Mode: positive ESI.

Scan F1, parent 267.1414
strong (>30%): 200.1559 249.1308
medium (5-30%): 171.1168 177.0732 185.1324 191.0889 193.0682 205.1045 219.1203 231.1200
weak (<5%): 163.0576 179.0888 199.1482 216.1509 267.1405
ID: The ion is C15H23O2S+. RT 474 s.
Peak assignments: m/z 267.1405 C15H23O2S+ (precursor); m/z 249.1308 C15H21OS+ (loss of H2O); m/z 231.1200 C15H19S+ (loss of 2 H2O); m/z 219.1203 C14H19S+ (loss of CH4O2); m/z 205.1045 C13H17S+ (loss of C2H6O2); m/z 200.1559 C15H20+•; m/z 193.0682 C11H13OS+ (loss of C4H10O); m/z 191.0889 C12H15S+ (loss of C3H8O2); m/z 185.1324 C14H17+ (loss of CH6O2S); m/z 177.0732 C11H13S+ (loss of C4H10O2); m/z 171.1168 C13H15+ (loss of C2H8O2S)

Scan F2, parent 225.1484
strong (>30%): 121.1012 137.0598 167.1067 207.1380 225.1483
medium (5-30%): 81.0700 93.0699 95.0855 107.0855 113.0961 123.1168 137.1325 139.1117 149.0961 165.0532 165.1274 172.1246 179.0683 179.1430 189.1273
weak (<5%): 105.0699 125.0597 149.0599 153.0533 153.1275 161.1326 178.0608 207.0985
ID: The ion is C13H21O3+. RT 477 s.
Peak assignments: m/z 225.1483 C13H21O3+ (precursor); m/z 207.1380 C13H19O2+ (loss of H2O); m/z 189.1273 C13H17O+ (loss of 2 H2O); m/z 179.1430 C12H19O+ (loss of CH2O2); m/z 172.1246 C13H16+•; m/z 167.1067 C10H15O2+ (loss of C3H6O); m/z 165.1274 C11H17O+ (loss of C2H4O2); m/z 149.0961 C10H13O+ (loss of C3H8O2); m/z 139.1117 C9H15O+ (loss of C4H6O2); m/z 137.1325 C10H17+ (loss of C3H4O3); m/z 137.0598 C8H9O2+ (loss of C5H12O); m/z 123.1168 C9H15+; m/z 113.0961 C7H13O+; m/z 107.0855 C8H11+; m/z 95.0855 C7H11+; m/z 93.0699 C7H9+; m/z 81.0700 C6H9+

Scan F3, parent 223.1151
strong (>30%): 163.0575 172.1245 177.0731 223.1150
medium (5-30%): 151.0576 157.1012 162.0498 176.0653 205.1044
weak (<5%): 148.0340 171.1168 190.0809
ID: The ion is C13H19OS+. Class: Thiophenols. RT 478 s.
Peak assignments: m/z 223.1150 C13H19OS+ (precursor); m/z 205.1044 C13H17S+ (loss of H2O); m/z 177.0731 C11H13S+ (loss of C2H6O); m/z 176.0653 C11H12S+•; m/z 172.1245 C13H16+•; m/z 163.0575 C10H11S+ (loss of C3H8O); m/z 157.1012 C12H13+ (loss of CH6OS); m/z 151.0576 C9H11S+ (loss of C4H8O)

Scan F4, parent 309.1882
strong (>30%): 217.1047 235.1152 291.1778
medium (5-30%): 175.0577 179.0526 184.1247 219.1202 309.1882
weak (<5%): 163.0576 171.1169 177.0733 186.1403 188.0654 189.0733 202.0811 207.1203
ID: No confident match or formula. RT 478 s.

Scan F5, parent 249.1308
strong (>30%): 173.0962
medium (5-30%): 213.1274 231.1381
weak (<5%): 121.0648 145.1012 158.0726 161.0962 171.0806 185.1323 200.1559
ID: Tentative composition C15H21OS+. RT 480 s.
Peak assignments: m/z 213.1274 C15H17O+ (loss of H4S); m/z 173.0962 C12H13O+ (loss of C3H8S)

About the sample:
Source given for the study: environmental samples
Instrument: Q Exactive
Study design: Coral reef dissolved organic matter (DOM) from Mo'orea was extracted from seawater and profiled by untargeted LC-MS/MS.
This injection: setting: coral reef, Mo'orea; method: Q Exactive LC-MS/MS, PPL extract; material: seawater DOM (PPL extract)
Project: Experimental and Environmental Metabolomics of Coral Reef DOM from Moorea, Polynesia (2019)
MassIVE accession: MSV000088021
